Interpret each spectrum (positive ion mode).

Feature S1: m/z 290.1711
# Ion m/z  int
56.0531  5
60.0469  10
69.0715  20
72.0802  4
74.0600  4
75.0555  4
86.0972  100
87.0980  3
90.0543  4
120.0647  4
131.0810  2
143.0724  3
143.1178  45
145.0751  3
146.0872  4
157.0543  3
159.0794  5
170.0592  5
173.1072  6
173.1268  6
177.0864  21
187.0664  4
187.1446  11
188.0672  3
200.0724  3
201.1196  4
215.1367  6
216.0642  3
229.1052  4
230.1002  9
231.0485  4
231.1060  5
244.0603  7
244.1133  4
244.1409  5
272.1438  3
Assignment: Ion C12H24N3O5+, likely [M+H]+ of C12H23N3O5; structure open. (p = 0.94). Eluted at 1.9 min.
Ranked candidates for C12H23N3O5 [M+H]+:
Ile-Ser-Ala, CCC(C)C(N)C(=O)NC(CO)C(=O)NC(C)C(=O)O (46%)
Leu-Ser-Ala, CC(C)CC(N)C(=O)NC(CO)C(=O)NC(C)C(=O)O (9%)
something else (45%)
Annotated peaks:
187.1446 C9H19N2O2+
177.0864 C6H13N2O4+
173.1072 C11H13N2+
143.1178 C7H15N2O+
86.0972 C5H12N+
75.0555 C2H7N2O+
74.0600 C3H8NO+

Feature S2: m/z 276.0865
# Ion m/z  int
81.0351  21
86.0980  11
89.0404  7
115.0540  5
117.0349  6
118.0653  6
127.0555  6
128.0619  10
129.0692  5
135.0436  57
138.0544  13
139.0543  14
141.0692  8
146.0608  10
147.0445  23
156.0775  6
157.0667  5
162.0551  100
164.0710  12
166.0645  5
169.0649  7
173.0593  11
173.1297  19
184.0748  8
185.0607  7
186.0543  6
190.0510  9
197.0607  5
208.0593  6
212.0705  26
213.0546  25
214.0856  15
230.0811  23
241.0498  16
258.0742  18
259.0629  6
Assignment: Ion C14H14NO5+, likely [M+H]+ of C14H13NO5; structure open. (p = 0.92). Eluted at 1.9 min.
Annotated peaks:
241.0498 C14H9O4+ (loss of H2O + NH3)
230.0811 C13H12NO3+ (loss of CH2O2)
214.0856 C13H12NO2+ (loss of CH2O3)
213.0546 C13H9O3+ (loss of CH5NO2)
212.0705 C13H10NO2+ (loss of CH2O2 + H2O)
197.0607 C13H9O2+ (loss of CH5NO3)
190.0510 C10H8NO3+ (loss of C4H6O2)
186.0543 C11H8NO2+ (loss of C3H6O3)
185.0607 C12H9O2+ (loss of C2H5NO3)
184.0748 C12H10NO+ (loss of C2H4O4)
173.0593 C11H9O2+
169.0649 C12H9O+
166.0645 C12H8N+
164.0710 C9H10NO2+
162.0551 C9H8NO2+
147.0445 C9H7O2+
146.0608 C9H8NO+
141.0692 C11H9+
139.0543 C11H7+
138.0544 C7H8NO2+
135.0436 C8H7O2+
129.0692 C10H9+
127.0555 C10H7+
118.0653 C8H8N+
117.0349 C8H5O+
115.0540 C9H7+

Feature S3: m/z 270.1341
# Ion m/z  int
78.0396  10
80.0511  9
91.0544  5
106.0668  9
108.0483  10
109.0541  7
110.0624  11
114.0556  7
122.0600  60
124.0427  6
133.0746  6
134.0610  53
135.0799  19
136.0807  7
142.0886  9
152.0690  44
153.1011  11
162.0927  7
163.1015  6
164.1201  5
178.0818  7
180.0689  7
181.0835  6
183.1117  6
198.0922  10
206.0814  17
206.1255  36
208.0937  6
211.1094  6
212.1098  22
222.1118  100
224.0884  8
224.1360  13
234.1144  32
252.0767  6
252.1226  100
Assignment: Ion C13H20NO5+; neutral C13H19NO5, RDBE 5; structure open. Eluted at 1.9 min.
Annotated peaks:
252.1226 C13H18NO4+ (loss of H2O)
234.1144 C13H16NO3+ (loss of 2 H2O)
222.1118 C12H16NO3+ (loss of CH4O2)
206.0814 C11H12NO3+ (loss of C2H8O2)
198.0922 C13H12NO+ (loss of H8O4)
162.0927 C10H12NO+
135.0799 C9H11O+
134.0610 C8H8NO+
122.0600 C7H8NO+
114.0556 C5H8NO2+
91.0544 C7H7+

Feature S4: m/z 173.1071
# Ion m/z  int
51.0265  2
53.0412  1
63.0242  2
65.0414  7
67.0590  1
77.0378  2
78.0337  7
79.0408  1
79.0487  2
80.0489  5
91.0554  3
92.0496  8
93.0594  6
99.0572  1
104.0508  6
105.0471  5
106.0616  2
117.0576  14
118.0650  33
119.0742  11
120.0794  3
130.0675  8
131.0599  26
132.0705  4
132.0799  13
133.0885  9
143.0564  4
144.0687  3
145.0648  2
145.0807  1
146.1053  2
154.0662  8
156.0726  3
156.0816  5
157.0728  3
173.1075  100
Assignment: The ion is C11H13N2+. (p = 0.98). Eluted at 1.9 min.
Annotated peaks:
173.1075 precursor
156.0816 C11H10N+ (loss of NH3)
131.0599 C8H7N2+ (loss of C3H6)
119.0742 C8H9N+•
118.0650 C8H8N+ (loss of C3H5N)
117.0576 C8H7N+•
104.0508 C7H6N+ (loss of C4H7N)
92.0496 C6H6N+ (loss of C5H7N)
91.0554 C7H7+ (loss of C4H6N2)
80.0489 C5H6N+ (loss of C6H7N)
78.0337 C5H4N+ (loss of C6H9N)
77.0378 C6H5+ (loss of C5H8N2)
63.0242 C5H3+

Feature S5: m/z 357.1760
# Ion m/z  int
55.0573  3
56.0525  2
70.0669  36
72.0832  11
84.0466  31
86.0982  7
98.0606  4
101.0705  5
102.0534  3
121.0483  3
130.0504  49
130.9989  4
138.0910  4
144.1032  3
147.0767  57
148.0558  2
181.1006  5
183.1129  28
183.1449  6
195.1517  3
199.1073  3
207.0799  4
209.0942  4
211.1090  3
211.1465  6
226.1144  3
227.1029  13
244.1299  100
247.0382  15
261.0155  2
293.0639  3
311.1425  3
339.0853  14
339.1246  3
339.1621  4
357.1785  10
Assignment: Ion C15H25N4O6+, likely [M+H]+ of C15H24N4O6; structure open. (p = 0.98). Eluted at 1.9 min.
Annotated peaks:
357.1785 precursor
244.1299 C10H18N3O4+
227.1029 C10H15N2O4+
183.1129 C9H15N2O2+
147.0767 C5H11N2O3+
138.0910 C8H12NO+
130.0504 C5H8NO3+
101.0705 C4H9N2O+

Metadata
Source given for the study: vinegar
Acquired on: Agilent 5977B,  TripleTOF5600
Material: commercial vinegar
Dataset: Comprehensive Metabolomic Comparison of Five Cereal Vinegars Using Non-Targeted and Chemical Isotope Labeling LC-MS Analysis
